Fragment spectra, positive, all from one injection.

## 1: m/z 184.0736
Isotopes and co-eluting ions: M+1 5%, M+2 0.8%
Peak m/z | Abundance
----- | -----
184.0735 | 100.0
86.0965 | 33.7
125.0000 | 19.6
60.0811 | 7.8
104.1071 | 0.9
The ion is C5H15NO4P+. Retention 9.4 min. Energy setting: 30.
Peak formulas, by exact mass: 60.0811 C3H10N+; 86.0965 C5H12N+; 125.0000 C2H6O4P+; 184.0735 C5H15NO4P+ precursor

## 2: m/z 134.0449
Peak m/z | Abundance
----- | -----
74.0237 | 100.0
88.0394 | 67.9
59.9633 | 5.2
Likely formula C4H7NO4 ([M+H]+, ion C4H8NO4+). Likely class: Carboxylic acids and derivatives. Retention 9.4 min. Energy setting: 30.
Chance of each structure for C4H7NO4 [M+H]+: 48% Aspartic acid, NC(CC(=O)O)C(=O)O; 5% 3-[formyl(hydroxy)amino]propanoic acid, O=CN(O)CCC(=O)O; 4% methyl 3-amino-3-hydroxy-2-oxopropanoate, COC(=O)C(=O)C(N)O; 3% Iminodiacetic acid, O=C(O)CNCC(=O)O; 40% none of these
Peak formulas, by exact mass: 74.0237 C2H4NO2+; 88.0394 C3H6NO2+

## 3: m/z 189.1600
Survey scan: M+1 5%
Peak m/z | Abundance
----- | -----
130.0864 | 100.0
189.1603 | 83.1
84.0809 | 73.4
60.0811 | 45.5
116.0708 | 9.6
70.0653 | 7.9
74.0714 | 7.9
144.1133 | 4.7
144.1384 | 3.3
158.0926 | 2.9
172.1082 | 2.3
The ion is C9H21N2O2+. Likely class: Carboxylic acids and derivatives. Retention 9.5 min. Energy setting: 30.
Peak formulas, by exact mass: 60.0811 C3H10N+; 70.0653 C4H8N+; 84.0809 C5H10N+; 116.0708 C5H10NO2+; 130.0864 C6H12NO2+; 189.1603 C9H21N2O2+ precursor

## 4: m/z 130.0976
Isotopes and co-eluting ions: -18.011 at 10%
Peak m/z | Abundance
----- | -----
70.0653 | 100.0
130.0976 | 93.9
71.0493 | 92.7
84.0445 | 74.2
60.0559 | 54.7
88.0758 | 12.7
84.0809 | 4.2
The ion is C5H12N3O+. Retention 9.4 min. Energy setting: 30.
Peak formulas, by exact mass: 70.0653 C4H8N+; 71.0493 C4H7O+; 84.0445 C4H6NO+; 88.0758 C4H10NO+; 130.0976 C5H12N3O+ precursor

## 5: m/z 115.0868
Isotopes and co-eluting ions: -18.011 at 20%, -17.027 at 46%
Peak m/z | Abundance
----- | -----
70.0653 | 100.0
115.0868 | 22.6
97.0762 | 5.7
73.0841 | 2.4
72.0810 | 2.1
The ion is C5H11N2O+. Likely class: Carboxylic acids and derivatives. Retention 9.4 min. Energy setting: 30.
Chance of each structure: 22% 3-aminopiperidin-2-one, NC1CCCNC1=O as [M+H]+; 22% Ornithine, NCCCC(N)C(=O)O as [M+H-H2O]+; 7% prolinamide, NC(=O)C1CCCN1 as [M+H]+; 49% none of these
Peak formulas, by exact mass: 70.0653 C4H8N+; 97.0762 C5H9N2+; 115.0868 C5H11N2O+ precursor

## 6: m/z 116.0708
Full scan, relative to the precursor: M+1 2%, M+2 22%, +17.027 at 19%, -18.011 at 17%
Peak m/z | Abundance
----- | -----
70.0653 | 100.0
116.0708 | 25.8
The ion is C5H10NO2+. Possibly formed in the source. Retention 9.5 min. Energy setting: 30.
Peak formulas, by exact mass: 70.0653 C4H8N+; 116.0708 C5H10NO2+ precursor

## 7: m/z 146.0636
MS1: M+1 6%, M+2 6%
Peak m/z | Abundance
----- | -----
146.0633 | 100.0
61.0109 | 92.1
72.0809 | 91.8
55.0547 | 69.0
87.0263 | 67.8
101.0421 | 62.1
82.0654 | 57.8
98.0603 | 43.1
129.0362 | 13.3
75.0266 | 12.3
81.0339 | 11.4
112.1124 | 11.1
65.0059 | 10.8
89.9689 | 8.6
The ion is C6H12NOS+. Likely class: Sulfoxides. Retention 9.5 min. Energy setting: 30.
Peak formulas, by exact mass: 55.0547 C4H7+; 61.0109 C2H5S+; 65.0059 CH5OS+; 72.0809 C4H10N+; 75.0266 C3H7S+; 81.0339 C5H5O+; 82.0654 C5H8N+; 87.0263 C4H7S+; 98.0603 C5H8NO+; 101.0421 C5H9S+; 129.0362 C6H9OS+; 146.0633 C6H12NOS+ precursor

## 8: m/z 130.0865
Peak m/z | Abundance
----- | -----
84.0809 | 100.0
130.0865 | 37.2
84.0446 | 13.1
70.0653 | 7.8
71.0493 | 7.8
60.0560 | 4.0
The ion is C6H12NO2+. Likely class: Carboxylic acids and derivatives. Possibly formed in the source. Retention 9.5 min. Energy setting: 30.
Peak formulas, by exact mass: 70.0653 C4H8N+; 71.0493 C4H7O+; 84.0446 C4H6NO+; 84.0809 C5H10N+; 130.0865 C6H12NO2+ precursor

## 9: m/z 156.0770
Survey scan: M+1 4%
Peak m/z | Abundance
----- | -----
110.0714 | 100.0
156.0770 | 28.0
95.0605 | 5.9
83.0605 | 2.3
C6H9N3O2, seen as [M+H]+; assigned to histidine, NC(Cc1c[nH]cn1)C(=O)O. Likely class: Carboxylic acids and derivatives. Retention 9.5 min. Energy setting: 30.
Chance of each structure for C6H9N3O2 [M+H]+: 91% histidine, NC(Cc1c[nH]cn1)C(=O)O; 9% none of these
Peak formulas, by exact mass: 95.0605 C5H7N2+; 110.0714 C5H8N3+ histidine immonium; 156.0770 C6H10N3O2+ precursor

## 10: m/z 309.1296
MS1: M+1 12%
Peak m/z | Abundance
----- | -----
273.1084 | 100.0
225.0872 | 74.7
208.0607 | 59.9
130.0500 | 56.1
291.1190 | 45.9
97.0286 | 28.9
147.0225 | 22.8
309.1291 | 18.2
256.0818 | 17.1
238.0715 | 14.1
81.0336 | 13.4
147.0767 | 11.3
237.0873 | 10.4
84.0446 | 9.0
Likely formula C11H20N2O8 ([M+H]+, ion C11H21N2O8+). Likely class: Carboxylic acids and derivatives. Retention 9.4 min. Energy setting: 30.
Chance of each structure for C11H20N2O8 [M+H]+: 45% NC(=O)CCC(NCC(=O)C(O)C(O)C(O)CO)C(=O)O; 3% NC(=O)CCC(NC(C=O)C(O)C(O)C(O)CO)C(=O)O (in silico); 52% none of these
Peak formulas, by exact mass: 81.0336 C5H5O+; 84.0446 C4H6NO+; 97.0286 C5H5O2+; 130.0500 C5H8NO3+; 147.0767 C5H11N2O3+; 208.0607 C10H10NO4+; 225.0872 C10H13N2O4+; 237.0873 C11H13N2O4+; 238.0715 C11H12NO5+; 256.0818 C11H14NO6+; 273.1084 C11H17N2O6+; 291.1190 C11H19N2O7+; 309.1291 C11H21N2O8+ precursor

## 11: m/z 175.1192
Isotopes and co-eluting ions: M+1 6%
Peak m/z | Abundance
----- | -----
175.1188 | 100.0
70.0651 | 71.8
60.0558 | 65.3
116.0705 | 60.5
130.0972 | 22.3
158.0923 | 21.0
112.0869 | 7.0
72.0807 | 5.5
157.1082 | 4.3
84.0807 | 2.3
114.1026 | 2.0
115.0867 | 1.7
[M+H]+ of Arginine (C6H14N4O2); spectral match. NC(N)=NCCCC(N)C(=O)O. Retention 9.4 min. Energy setting: 30.
Peak formulas, by exact mass: 70.0651 C4H8N+; 72.0807 C4H10N+; 112.0869 C5H10N3+; 114.1026 C5H12N3+; 115.0867 C5H11N2O+; 116.0705 C5H10NO2+ (*CCCC(N)C(=O)O); 130.0972 C5H12N3O+; 157.1082 C6H13N4O+; 158.0923 C6H12N3O2+; 175.1188 C6H15N4O2+ precursor

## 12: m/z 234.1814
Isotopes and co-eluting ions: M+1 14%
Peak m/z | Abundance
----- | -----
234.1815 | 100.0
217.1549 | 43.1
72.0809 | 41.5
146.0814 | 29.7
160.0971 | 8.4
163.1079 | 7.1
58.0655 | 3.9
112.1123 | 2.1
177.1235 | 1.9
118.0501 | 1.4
Level 3: related to the [M+H]+ ion of 3-hydroxypropionyl spermidine, NCCCNCCCCNC(=O)CCO, with +O (+15.9949 Da). Formula C10H23N3O3, [M+H]+. Likely change: an extra oxygen (hydroxylated or oxidized form). Retention 9.4 min. Energy setting: 30.
Peak formulas, by exact mass: 58.0655 C3H8N+; 72.0809 C4H10N+; 112.1123 C7H14N+; 118.0501 C4H8NO3+; 146.0814 C6H12NO3+; 160.0971 C7H14NO3+; 163.1079 C6H15N2O3+; 177.1235 C7H17N2O3+; 217.1549 C10H21N2O3+; 234.1815 C10H24N3O3+ precursor

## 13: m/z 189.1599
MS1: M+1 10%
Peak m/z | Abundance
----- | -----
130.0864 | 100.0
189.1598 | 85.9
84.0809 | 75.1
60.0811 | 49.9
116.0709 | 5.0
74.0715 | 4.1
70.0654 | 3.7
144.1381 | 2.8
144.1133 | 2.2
The ion is C9H21N2O2+. Likely class: Carboxylic acids and derivatives. Retention 9.4 min. Energy setting: 30.
Peak formulas, by exact mass: 60.0811 C3H10N+; 84.0809 C5H10N+; 116.0709 C5H10NO2+; 130.0864 C6H12NO2+; 189.1598 C9H21N2O2+ precursor

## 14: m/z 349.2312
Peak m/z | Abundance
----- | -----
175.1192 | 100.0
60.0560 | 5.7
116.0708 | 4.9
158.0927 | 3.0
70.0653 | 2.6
The ion is C12H29N8O4+. Likely class: Carboxylic acids and derivatives. Retention 9.5 min. Energy setting: 30.
Peak formulas, by exact mass: 116.0708 C5H10NO2+; 175.1192 C6H15N4O2+

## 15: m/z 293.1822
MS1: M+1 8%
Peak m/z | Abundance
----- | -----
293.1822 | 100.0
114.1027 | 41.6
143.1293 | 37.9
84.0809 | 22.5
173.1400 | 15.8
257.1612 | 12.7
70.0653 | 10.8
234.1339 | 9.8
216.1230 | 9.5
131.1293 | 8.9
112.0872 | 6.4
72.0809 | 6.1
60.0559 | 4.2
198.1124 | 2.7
Likely formula C11H24N4O5 ([M+H]+, ion C11H25N4O5+). Likely class: Organooxygen compounds. Retention 9.5 min. Energy setting: 30.
Chance of each structure for C11H24N4O5 [M+H]+: 10% NC(N)=NCCCCNCC(=O)C(O)C(O)C(O)CO (in silico); 5% NC(N)=NCCCCNC(C=O)C(O)C(O)C(O)CO (in silico); 3% NC(N)=NCCCCNCC1(O)OCC(O)C(O)C1O (in silico); 82% none of these
Peak formulas, by exact mass: 70.0653 C4H8N+; 72.0809 C4H10N+; 84.0809 C5H10N+; 112.0872 C5H10N3+; 114.1027 C5H12N3+; 131.1293 C5H15N4+; 143.1293 C6H15N4+; 173.1400 C7H17N4O+; 198.1124 C10H16NO3+; 216.1230 C10H18NO4+; 234.1339 C10H20NO5+; 257.1612 C11H21N4O3+; 293.1822 C11H25N4O5+ precursor

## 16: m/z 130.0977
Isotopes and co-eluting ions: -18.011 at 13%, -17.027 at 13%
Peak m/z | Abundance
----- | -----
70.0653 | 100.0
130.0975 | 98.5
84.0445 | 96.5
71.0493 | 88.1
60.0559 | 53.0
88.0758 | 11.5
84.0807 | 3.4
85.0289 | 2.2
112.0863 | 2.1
The ion is C5H12N3O+. Possibly formed in the source. Retention 9.4 min. Energy setting: 30.
Peak formulas, by exact mass: 70.0653 C4H8N+; 71.0493 C4H7O+; 84.0445 C4H6NO+; 88.0758 C4H10NO+; 130.0975 C5H12N3O+ precursor

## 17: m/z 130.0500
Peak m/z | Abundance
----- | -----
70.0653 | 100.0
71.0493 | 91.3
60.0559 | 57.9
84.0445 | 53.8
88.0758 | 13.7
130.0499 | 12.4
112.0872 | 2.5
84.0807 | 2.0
The ion is C5H8NO3+. Likely class: Carboxylic acids and derivatives. Retention 9.4 min. Energy setting: 30.
Chance of each structure: 9% Pyroglutamic acid, O=C1CCC(C(=O)O)N1 as [M+H]+; 9% glutamic acid, NC(CCC(=O)O)C(=O)O as [M+H-H2O]+; 4% 4-Oxoproline, O=C1CNC(C(=O)O)C1 as [M+H]+; 78% none of these
Peak formulas, by exact mass: 71.0493 C4H7O+; 84.0445 C4H6NO+; 130.0499 C5H8NO3+ precursor

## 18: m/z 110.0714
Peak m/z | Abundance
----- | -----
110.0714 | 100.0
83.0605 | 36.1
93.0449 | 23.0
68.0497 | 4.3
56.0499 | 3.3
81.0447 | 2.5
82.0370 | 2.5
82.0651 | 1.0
The ion is C5H8N3+. Possibly formed in the source. Retention 9.4 min. Energy setting: 30.
Peak formulas, by exact mass: 56.0499 C3H6N+; 68.0497 C4H6N+; 81.0447 C4H5N2+; 83.0605 C4H7N2+; 93.0449 C5H5N2+; 110.0714 C5H8N3+ precursor

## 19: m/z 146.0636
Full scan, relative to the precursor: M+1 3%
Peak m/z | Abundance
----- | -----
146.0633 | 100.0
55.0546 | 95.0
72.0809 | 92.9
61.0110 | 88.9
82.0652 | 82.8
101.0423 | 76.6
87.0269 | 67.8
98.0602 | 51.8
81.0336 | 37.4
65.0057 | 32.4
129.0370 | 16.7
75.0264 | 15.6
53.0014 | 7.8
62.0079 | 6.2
The ion is C6H12NOS+. Likely class: Sulfoxides. Retention 9.4 min. Energy setting: 30.
Peak formulas, by exact mass: 53.0014 C3HO+; 55.0546 C4H7+; 61.0110 C2H5S+; 65.0057 CH5OS+; 72.0809 C4H10N+; 75.0264 C3H7S+; 81.0336 C5H5O+; 82.0652 C5H8N+; 87.0269 C4H7S+; 98.0602 C5H8NO+; 101.0423 C5H9S+; 129.0370 C6H9OS+; 146.0633 C6H12NOS+ precursor

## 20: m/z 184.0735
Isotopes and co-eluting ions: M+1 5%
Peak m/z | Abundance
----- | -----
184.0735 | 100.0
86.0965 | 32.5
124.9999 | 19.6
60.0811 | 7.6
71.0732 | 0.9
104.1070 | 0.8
The ion is C5H15NO4P+. Retention 9.4 min. Energy setting: 30.
Peak formulas, by exact mass: 60.0811 C3H10N+; 86.0965 C5H12N+; 124.9999 C2H6O4P+; 184.0735 C5H15NO4P+ precursor

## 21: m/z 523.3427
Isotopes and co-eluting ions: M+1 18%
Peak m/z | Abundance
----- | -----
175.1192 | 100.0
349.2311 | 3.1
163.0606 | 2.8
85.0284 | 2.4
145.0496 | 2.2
No confident match or formula. Retention 9.4 min. Energy setting: 30.

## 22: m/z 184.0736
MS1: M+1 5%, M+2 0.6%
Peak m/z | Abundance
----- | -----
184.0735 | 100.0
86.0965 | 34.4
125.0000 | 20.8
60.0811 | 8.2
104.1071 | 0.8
The ion is C5H15NO4P+. Retention 9.5 min. Energy setting: 30.
Peak formulas, by exact mass: 60.0811 C3H10N+; 86.0965 C5H12N+; 125.0000 C2H6O4P+; 184.0735 C5H15NO4P+ precursor

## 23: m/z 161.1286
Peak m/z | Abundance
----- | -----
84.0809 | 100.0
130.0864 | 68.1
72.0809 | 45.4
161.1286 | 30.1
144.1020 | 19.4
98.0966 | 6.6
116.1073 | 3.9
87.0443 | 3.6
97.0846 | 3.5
Putatively N-Methyllysine (C7H16N2O2, [M+H]+): CNCCCCC(N)C(=O)O Isomers are not excluded. Retention 9.4 min. Energy setting: 30.
Peak formulas, by exact mass: 84.0809 C5H10N+; 98.0966 C6H12N+; 116.1073 C6H14NO+; 130.0864 C6H12NO2+; 144.1020 C7H14NO2+; 161.1286 C7H17N2O2+ precursor

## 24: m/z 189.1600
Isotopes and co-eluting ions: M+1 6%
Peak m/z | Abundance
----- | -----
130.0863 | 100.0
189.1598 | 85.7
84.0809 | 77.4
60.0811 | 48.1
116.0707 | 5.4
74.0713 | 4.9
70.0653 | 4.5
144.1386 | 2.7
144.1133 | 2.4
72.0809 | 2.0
The ion is C9H21N2O2+. Likely class: Carboxylic acids and derivatives. Retention 9.4 min. Energy setting: 30.
Peak formulas, by exact mass: 60.0811 C3H10N+; 70.0653 C4H8N+; 84.0809 C5H10N+; 116.0707 C5H10NO2+; 130.0863 C6H12NO2+; 189.1598 C9H21N2O2+ precursor

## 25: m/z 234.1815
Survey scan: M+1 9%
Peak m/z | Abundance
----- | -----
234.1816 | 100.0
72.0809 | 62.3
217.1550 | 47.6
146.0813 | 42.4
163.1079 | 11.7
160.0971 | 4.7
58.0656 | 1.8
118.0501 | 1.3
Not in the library, but it fragments like 3-hydroxypropionyl spermidine (NCCCNCCCCNC(=O)CCO) offset by +15.9949 = +O. Likely C10H23N3O3, observed as [M+H]+. Most simply an extra oxygen (hydroxylated or oxidized form), position undetermined. The formula is firmer than the structure. Retention 9.5 min. Energy setting: 30.
Peak formulas, by exact mass: 58.0656 C3H8N+; 72.0809 C4H10N+; 118.0501 C4H8NO3+; 146.0813 C6H12NO3+; 160.0971 C7H14NO3+; 163.1079 C6H15N2O3+; 217.1550 C10H21N2O3+; 234.1816 C10H24N3O3+ precursor

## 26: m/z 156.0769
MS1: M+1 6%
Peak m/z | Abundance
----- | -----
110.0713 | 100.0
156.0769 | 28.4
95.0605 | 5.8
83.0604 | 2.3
C6H9N3O2, seen as [M+H]+; assigned to histidine, NC(Cc1c[nH]cn1)C(=O)O. Retention 9.4 min. Energy setting: 30.
Chance of each structure for C6H9N3O2 [M+H]+: 91% histidine, NC(Cc1c[nH]cn1)C(=O)O; 9% none of these
Peak formulas, by exact mass: 95.0605 C5H7N2+; 110.0713 C5H8N3+ histidine immonium; 156.0769 C6H10N3O2+ precursor

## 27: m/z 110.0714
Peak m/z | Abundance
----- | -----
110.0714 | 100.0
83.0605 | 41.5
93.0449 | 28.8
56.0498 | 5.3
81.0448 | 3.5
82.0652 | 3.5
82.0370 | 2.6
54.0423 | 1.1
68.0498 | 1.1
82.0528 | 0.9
The ion is C5H8N3+. Possibly formed in the source. Retention 9.5 min. Energy setting: 30.
Peak formulas, by exact mass: 56.0498 C3H6N+; 81.0448 C4H5N2+; 83.0605 C4H7N2+; 93.0449 C5H5N2+; 110.0714 C5H8N3+ precursor

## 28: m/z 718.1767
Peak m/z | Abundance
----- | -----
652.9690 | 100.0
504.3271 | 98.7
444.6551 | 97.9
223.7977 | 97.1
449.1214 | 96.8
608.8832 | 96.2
No annotation. Retention 9.4 min. Energy setting: 30.

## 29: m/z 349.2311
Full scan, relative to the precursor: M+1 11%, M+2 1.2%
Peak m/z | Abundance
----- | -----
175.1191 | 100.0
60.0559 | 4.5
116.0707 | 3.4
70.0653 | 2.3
The ion is C12H29N8O4+. Likely class: Carboxylic acids and derivatives. Retention 9.4 min. Energy setting: 30.
Peak formulas, by exact mass: 175.1191 C6H15N4O2+

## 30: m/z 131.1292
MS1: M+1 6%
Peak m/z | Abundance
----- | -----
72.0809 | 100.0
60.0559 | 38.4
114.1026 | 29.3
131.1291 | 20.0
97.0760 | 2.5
The ion is C5H15N4+. Retention 9.4 min. Energy setting: 30.
Peak formulas, by exact mass: 72.0809 C4H10N+; 114.1026 C5H12N3+; 131.1291 C5H15N4+ precursor

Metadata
Organism or sample type: Arabidopsis thaliana
MS platform: Thermo Q Exactive HF hybrid Orbitrap
Sample: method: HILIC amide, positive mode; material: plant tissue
Project: Arabidopsis Nit1 knockout metabolomics
